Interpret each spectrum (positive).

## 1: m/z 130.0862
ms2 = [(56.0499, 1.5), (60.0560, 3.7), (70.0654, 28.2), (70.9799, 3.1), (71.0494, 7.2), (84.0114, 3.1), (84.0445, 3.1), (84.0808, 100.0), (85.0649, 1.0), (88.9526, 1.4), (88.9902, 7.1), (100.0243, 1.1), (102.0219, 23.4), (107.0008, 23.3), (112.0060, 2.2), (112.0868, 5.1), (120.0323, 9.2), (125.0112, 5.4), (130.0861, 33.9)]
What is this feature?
C6H12NO2+; most likely C6H11NO2 as [M+H]+. No structure assigned. Confidence 0.95. Elutes at 17 s.
Fragment ions: 70.0654 C4H8N+ (C2H4O2 lost) | 71.0494 C4H7O+ (C2H5NO lost) | 84.0808 C5H10N+ (CH2O2 lost) | 130.0861 precursor
Ranked candidates for C6H11NO2 [M+H]+: Pipecolic acid, O=C(O)C1CCCCN1 (12%) | cycloleucine, NC1(C(=O)O)CCCC1 (5%) | 2-iminohexanoic acid, CCCCC(=N)C(=O)O (3%) | none of these (80%)

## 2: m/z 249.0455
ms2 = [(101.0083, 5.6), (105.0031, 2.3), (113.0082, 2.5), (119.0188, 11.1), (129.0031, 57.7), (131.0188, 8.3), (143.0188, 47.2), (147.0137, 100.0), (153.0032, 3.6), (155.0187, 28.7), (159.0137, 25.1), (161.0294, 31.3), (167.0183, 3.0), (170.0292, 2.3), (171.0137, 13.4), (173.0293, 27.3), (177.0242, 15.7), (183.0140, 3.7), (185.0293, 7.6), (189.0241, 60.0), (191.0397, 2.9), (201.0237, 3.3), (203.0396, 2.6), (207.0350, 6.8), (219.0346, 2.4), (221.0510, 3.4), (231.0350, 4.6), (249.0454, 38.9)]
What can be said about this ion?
No confident match or formula. Elutes at 19 s.

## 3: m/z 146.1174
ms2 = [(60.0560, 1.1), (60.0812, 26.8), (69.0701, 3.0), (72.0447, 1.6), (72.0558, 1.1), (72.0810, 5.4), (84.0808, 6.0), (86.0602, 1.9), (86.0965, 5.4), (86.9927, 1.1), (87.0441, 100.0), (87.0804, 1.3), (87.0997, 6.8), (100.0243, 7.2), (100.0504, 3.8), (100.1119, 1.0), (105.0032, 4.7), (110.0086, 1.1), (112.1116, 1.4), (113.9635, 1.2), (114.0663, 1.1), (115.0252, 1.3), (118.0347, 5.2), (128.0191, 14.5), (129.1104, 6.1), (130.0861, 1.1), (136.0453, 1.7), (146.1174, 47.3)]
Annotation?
Composition C7H16NO2+; not identified further. Confidence 1.00. Elutes at 21 s.
Fragment ions: 60.0812 C3H10N+ (C4H6O2 lost) | 72.0810 C4H10N+ (C3H6O2 lost) | 84.0808 C5H10N+ (C2H6O2 lost) | 86.0965 C5H12N+ (C2H4O2 lost) | 87.0441 C4H7O2+ (C3H9N lost) | 146.1174 precursor
Ranked candidates for C7H16NO2 [M]+: Acetylcholine, CC(=O)OCC[N+](C)(C)C (35%) | 1-acetyloxyethyl(trimethyl)azanium, CC(=O)OC(C)[N+](C)(C)C (3%) | 2-formyloxypropyl(trimethyl)azanium, CC(C[N+](C)(C)C)OC=O (3%) | Deoxycarnitine, C[N+](C)(C)CCCC(=O)O (3%) | none of these (56%)

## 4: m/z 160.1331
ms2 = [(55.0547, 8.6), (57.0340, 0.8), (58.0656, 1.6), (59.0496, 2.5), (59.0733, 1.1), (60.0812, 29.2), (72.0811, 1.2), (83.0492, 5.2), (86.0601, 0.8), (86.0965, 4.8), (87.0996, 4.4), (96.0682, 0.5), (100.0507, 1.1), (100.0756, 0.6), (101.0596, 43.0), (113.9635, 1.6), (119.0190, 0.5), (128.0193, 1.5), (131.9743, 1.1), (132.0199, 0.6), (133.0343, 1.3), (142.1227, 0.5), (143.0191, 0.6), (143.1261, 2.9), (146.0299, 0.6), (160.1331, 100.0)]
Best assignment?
Composition C8H18NO2+; not identified further. Confidence 1.00. Elutes at 21 s.
Fragment ions: 55.0547 C4H7+ | 59.0496 C3H7O+ | 60.0812 C3H10N+ | 83.0492 C5H7O+ (C3H11NO lost) | 86.0965 C5H12N+ (C3H6O2 lost) | 101.0596 C5H9O2+ (C3H9N lost) | 160.1331 precursor

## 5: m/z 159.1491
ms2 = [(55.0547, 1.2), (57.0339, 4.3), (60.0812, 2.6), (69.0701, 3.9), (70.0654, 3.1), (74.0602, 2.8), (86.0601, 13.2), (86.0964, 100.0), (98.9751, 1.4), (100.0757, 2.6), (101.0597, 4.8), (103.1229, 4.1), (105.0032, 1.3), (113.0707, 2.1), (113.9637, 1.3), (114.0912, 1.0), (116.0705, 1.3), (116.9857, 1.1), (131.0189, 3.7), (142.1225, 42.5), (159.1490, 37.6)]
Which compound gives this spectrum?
Level 2: C3:0 Cadaverine | C8H18N2O | [M+H]+ | CCC(=O)NCCCCCN. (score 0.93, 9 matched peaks). Elutes at 21 s.
Fragment ions: 57.0339 C3H5O+ | 60.0812 C3H10N+ (C5H9NO lost) | 69.0701 C5H9+ (C3H10N2O lost) | 74.0602 C3H8NO+ (C5H11N lost) | 86.0601 C4H8NO+ (piece *CNC(=O)CC) | 86.0964 C5H12N+ (piece *CCCCCN) | 103.1229 C5H15N2+ (piece *NCCCCCN) | 142.1225 C8H16NO+ (NH3 lost) | 159.1490 precursor

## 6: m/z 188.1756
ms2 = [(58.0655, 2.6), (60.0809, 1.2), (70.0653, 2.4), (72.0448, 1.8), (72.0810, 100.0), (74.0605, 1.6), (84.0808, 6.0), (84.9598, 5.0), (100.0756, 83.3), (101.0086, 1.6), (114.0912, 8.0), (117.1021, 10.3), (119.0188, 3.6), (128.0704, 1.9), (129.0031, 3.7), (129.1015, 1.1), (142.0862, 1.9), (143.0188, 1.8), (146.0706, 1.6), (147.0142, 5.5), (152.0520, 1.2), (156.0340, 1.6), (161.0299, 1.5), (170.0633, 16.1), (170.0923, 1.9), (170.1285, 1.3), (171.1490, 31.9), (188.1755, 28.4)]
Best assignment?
Level 2: N1-Acetylspermidine | C9H21N3O | [M+H]+ | CC(=O)NCCCNCCCCN. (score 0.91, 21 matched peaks). Elutes at 22 s.
Fragment ions: 58.0655 C3H8N+ | 60.0809 C3H10N+ | 70.0653 C4H8N+ | 72.0448 C3H6NO+ | 72.0810 C4H10N+ (piece *CCCCN) | 84.0808 C5H10N+ | 100.0756 C5H10NO+ (piece *CCCNC(C)=O) | 114.0912 C6H12NO+ (C3H10N2 lost) | 117.1021 C5H13N2O+ (piece *NCCCNC(C)=O) | 129.1015 C6H13N2O+ (piece *CNCCCNC(C)=O) | 171.1490 C9H19N2O+ (NH3 lost) | 188.1755 precursor

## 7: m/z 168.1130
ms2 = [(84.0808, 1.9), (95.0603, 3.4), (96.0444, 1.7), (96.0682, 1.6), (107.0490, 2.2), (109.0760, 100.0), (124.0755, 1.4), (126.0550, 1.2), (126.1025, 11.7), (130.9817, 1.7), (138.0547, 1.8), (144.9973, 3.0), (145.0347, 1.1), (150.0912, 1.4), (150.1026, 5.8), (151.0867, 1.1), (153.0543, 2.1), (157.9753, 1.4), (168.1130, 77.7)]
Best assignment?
C8H14N3O+; most likely C8H13N3O as [M+H]+. No structure assigned. Confidence 0.97. Elutes at 22 s.
Fragment ions: 109.0760 C6H9N2+ (C2H5NO lost) | 126.1025 C6H12N3+ (C2H2O lost) | 150.1026 C8H12N3+ (H2O lost) | 168.1130 precursor
Ranked candidates for C8H13N3O [M+H]+: CC(=O)N(C)CCc1c[nH]cn1 (in silico) (21%) | none of these (79%)

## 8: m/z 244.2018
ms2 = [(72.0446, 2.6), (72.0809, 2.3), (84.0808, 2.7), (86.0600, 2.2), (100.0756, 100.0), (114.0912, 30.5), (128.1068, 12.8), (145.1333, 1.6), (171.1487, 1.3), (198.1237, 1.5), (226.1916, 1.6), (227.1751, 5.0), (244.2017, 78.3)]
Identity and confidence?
C12H26N3O2+; most likely C12H25N3O2 as [M+H]+. No structure assigned. Confidence 0.96. Elutes at 24 s.
Fragment ions: 100.0756 C5H10NO+ | 114.0912 C6H12NO+ | 128.1068 C7H14NO+ | 227.1751 C12H23N2O2+ (NH3 lost) | 244.2017 precursor
Ranked candidates for C12H25N3O2 [M+H]+: CCC(=O)NCCCCNCCCNC(C)=O (in silico) (11%) | CCC(=O)NCCCNCCCCNC(C)=O (in silico) (5%) | none of these (84%)

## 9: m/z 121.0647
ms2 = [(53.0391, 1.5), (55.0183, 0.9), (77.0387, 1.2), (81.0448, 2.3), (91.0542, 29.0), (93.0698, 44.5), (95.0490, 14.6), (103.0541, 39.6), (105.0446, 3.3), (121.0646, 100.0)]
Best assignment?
Composition C8H9O+; not identified further. Confidence 1.00. Elutes at 24 s.
Fragment ions: 91.0542 C7H7+ (CH2O lost) | 93.0698 C7H9+ (CO lost) | 95.0490 C6H7O+ (C2H2 lost) | 103.0541 C8H7+ (H2O lost) | 121.0646 precursor

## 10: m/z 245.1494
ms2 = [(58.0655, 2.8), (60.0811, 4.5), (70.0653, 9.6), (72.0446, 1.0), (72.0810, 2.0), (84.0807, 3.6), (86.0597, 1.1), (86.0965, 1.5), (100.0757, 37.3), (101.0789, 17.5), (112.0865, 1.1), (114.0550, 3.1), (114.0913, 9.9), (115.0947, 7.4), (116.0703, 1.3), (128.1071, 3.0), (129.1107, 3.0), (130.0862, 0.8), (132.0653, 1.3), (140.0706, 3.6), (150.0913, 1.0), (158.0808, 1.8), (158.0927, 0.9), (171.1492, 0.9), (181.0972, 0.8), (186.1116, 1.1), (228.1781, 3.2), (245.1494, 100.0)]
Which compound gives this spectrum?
Composition C11H21N2O4+; not identified further. Confidence 0.98. Elutes at 25 s.
Fragment ions: 58.0655 C3H8N+ | 60.0811 C3H10N+ | 70.0653 C4H8N+ | 72.0810 C4H10N+ | 84.0807 C5H10N+ | 86.0965 C5H12N+ | 100.0757 C5H10NO+ | 114.0550 C5H8NO2+ | 114.0913 C6H12NO+ | 128.1071 C7H14NO+ | 140.0706 C7H10NO2+ | 158.0808 C7H12NO3+ (C4H9NO lost) | 245.1494 precursor

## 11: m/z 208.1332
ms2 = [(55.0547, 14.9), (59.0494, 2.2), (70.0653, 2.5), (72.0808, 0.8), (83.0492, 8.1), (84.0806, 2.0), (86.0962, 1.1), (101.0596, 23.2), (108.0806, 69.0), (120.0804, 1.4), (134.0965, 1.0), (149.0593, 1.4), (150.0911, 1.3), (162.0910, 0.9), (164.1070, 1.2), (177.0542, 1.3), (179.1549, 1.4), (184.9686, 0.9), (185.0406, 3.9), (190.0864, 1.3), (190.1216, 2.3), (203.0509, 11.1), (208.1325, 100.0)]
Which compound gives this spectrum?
Composition C12H18NO2+; not identified further. Confidence 1.00. Elutes at 27 s.
Fragment ions: 55.0547 C4H7+ | 83.0492 C5H7O+ | 101.0596 C5H9O2+ | 108.0806 C7H10N+ | 208.1325 precursor

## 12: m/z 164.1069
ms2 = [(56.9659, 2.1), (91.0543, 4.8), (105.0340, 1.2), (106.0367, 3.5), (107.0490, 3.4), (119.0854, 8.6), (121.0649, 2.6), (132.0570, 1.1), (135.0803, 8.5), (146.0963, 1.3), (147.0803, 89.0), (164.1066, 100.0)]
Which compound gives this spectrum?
Composition C10H14NO+; not identified further. Confidence 1.00. Elutes at 28 s.
Fragment ions: 91.0543 C7H7+ (C3H7NO lost) | 119.0854 C9H11+ (CH3NO lost) | 135.0803 C9H11O+ (CH3N lost) | 147.0803 C10H11O+ (NH3 lost) | 164.1066 precursor

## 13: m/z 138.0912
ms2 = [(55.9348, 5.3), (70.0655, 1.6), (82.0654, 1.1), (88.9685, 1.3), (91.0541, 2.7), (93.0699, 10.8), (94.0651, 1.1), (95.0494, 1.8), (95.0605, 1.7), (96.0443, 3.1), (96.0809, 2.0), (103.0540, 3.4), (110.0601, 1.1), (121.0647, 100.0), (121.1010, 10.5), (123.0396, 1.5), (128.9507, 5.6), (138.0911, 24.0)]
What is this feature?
Composition C8H12NO+; not identified further. Confidence 1.00. Elutes at 28 s.
Fragment ions: 93.0699 C7H9+ (CH3NO lost) | 121.0647 C8H9O+ (NH3 lost) | 138.0911 precursor

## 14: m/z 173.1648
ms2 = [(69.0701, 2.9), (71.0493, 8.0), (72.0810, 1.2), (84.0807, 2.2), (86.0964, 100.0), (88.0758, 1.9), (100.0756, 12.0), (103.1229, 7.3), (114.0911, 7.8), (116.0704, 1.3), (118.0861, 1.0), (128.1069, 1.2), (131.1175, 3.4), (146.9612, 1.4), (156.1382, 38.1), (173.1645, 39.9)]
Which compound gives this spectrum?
C9H21N2O+; most likely C9H20N2O as [M+H]+. No structure assigned. Confidence 0.99. Elutes at 29 s.
Fragment ions: 71.0493 C4H7O+ | 86.0964 C5H12N+ (C4H9NO lost) | 100.0756 C5H10NO+ (C4H11N lost) | 103.1229 C5H15N2+ (C4H6O lost) | 114.0911 C6H12NO+ (C3H9N lost) | 156.1382 C9H18NO+ (NH3 lost) | 173.1645 precursor
Ranked candidates for C9H20N2O [M+H]+: N-(5-aminopentyl)butanamide, CCCC(=O)NCCCCCN (in silico) (11%) | N-(5-aminopentyl)-2-methylpropanamide, CC(C)C(=O)NCCCCCN (5%) | none of these (84%)

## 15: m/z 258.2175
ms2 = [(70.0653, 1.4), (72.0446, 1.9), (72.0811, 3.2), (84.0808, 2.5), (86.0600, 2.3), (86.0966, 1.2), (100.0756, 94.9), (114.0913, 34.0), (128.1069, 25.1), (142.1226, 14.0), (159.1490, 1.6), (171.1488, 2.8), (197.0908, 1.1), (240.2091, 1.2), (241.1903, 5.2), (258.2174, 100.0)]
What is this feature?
C13H28N3O2+; most likely C13H27N3O2 as [M+H]+. No structure assigned. Confidence 0.86. Elutes at 29 s.
Fragment ions: 100.0756 C5H10NO+ | 114.0913 C6H12NO+ | 128.1069 C7H14NO+ | 142.1226 C8H16NO+ | 241.1903 C13H25N2O2+ (NH3 lost) | 258.2174 precursor
Ranked candidates for C13H27N3O2 [M+H]+: CCCC(=O)NCCCCNCCCNC(C)=O (in silico) (12%) | CCCC(=O)NCCCNCCCCNC(C)=O (in silico) (7%) | none of these (81%)

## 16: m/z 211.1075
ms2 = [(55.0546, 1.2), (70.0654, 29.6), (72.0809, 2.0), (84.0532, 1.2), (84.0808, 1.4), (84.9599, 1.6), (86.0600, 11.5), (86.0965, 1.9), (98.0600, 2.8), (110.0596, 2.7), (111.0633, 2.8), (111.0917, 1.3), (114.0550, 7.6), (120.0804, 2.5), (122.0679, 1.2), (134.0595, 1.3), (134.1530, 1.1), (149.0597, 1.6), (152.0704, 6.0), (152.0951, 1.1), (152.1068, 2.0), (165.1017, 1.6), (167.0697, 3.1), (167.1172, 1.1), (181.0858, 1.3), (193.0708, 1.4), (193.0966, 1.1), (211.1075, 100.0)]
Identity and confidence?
C10H15N2O3+; most likely C10H14N2O3 as [M+H]+. No structure assigned. Confidence 0.80. Elutes at 30 s.
Fragment ions: 55.0546 C4H7+ | 70.0654 C4H8N+ | 72.0809 C4H10N+ | 84.0808 C5H10N+ | 86.0600 C4H8NO+ | 86.0965 C5H12N+ | 98.0600 C5H8NO+ | 110.0596 C6H8NO+ | 111.0917 C6H11N2+ | 114.0550 C5H8NO2+ (C5H7NO lost) | 120.0804 C8H10N+ (C2H5NO3 lost) | 134.0595 C8H8NO+ (C2H7NO2 lost) | 149.0597 C9H9O2+ (CH6N2O lost) | 152.0704 C8H10NO2+ (C2H5NO lost) | 152.1068 C9H14NO+ (CHNO2 lost) | 165.1017 C9H13N2O+ (CH2O2 lost) | 167.0697 C9H11O3+ (CH4N2 lost) | 211.1075 precursor
Ranked candidates for C10H14N2O3 [M+H]+: Cyclic-Pro-hyp, O=C1C2CC(O)CN2C(=O)C2CCCN12 (45%) | none of these (55%)

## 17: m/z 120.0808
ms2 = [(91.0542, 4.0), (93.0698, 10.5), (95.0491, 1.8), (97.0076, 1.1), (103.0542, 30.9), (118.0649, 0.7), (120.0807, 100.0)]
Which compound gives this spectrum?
Composition C8H10N+; not identified further. Confidence 1.00. Elutes at 30 s.
Fragment ions: 91.0542 C7H7+ (CH3N lost) | 93.0698 C7H9+ (HCN lost) | 103.0542 C8H7+ (NH3 lost) | 120.0807 precursor

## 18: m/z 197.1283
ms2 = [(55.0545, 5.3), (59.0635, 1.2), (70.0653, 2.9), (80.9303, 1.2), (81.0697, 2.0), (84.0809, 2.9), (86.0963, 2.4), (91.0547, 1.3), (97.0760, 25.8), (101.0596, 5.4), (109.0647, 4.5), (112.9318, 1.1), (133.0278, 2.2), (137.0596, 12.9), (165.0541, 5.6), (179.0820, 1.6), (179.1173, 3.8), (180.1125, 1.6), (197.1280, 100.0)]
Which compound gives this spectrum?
Composition C10H17N2O2+; not identified further. Confidence 0.99. Elutes at 31 s.
Fragment ions: 55.0545 C4H7+ | 70.0653 C4H8N+ | 81.0697 C6H9+ | 84.0809 C5H10N+ | 86.0963 C5H12N+ | 91.0547 C7H7+ | 97.0760 C5H9N2+ | 101.0596 C5H9O2+ (C5H8N2 lost) | 109.0647 C7H9O+ (C3H8N2O lost) | 137.0596 C8H9O2+ (C2H8N2 lost) | 179.1173 C10H15N2O+ (H2O lost) | 197.1280 precursor

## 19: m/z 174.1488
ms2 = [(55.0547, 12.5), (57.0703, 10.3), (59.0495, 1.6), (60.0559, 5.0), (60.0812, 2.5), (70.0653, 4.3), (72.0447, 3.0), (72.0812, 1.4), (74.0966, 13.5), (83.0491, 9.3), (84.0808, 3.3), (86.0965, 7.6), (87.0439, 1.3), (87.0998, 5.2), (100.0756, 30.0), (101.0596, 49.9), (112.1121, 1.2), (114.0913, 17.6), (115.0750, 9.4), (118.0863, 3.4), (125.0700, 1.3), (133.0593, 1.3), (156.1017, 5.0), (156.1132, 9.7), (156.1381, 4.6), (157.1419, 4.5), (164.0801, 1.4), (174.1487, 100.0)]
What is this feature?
C9H20NO2+; most likely C9H19NO2 as [M+H]+. No structure assigned. Confidence 0.92. Elutes at 32 s.
Fragment ions: 55.0547 C4H7+ | 57.0703 C4H9+ | 60.0812 C3H10N+ | 70.0653 C4H8N+ | 72.0447 C3H6NO+ | 74.0966 C4H12N+ | 83.0491 C5H7O+ (C4H13NO lost) | 84.0808 C5H10N+ (C4H10O2 lost) | 86.0965 C5H12N+ (C4H8O2 lost) | 100.0756 C5H10NO+ (C4H10O lost) | 101.0596 C5H9O2+ (C4H11N lost) | 114.0913 C6H12NO+ (C3H8O lost) | 115.0750 C6H11O2+ (C3H9N lost) | 118.0863 C5H12NO2+ (C4H8 lost) | 156.1381 C9H18NO+ (H2O lost) | 174.1487 precursor

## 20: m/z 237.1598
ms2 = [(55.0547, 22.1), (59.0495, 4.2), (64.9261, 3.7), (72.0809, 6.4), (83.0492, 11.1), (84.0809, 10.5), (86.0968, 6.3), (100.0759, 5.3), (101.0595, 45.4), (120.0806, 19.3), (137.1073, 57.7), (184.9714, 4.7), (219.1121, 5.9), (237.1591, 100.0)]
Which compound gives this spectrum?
Composition C13H21N2O2+; not identified further. Confidence 0.98. Elutes at 34 s.
Fragment ions: 55.0547 C4H7+ | 59.0495 C3H7O+ | 72.0809 C4H10N+ | 83.0492 C5H7O+ | 84.0809 C5H10N+ | 86.0968 C5H12N+ | 100.0759 C5H10NO+ | 101.0595 C5H9O2+ | 120.0806 C8H10N+ | 137.1073 C8H13N2+ | 237.1591 precursor

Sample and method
Source given for the study: environmental samples
Acquired on: Q Exactive
Study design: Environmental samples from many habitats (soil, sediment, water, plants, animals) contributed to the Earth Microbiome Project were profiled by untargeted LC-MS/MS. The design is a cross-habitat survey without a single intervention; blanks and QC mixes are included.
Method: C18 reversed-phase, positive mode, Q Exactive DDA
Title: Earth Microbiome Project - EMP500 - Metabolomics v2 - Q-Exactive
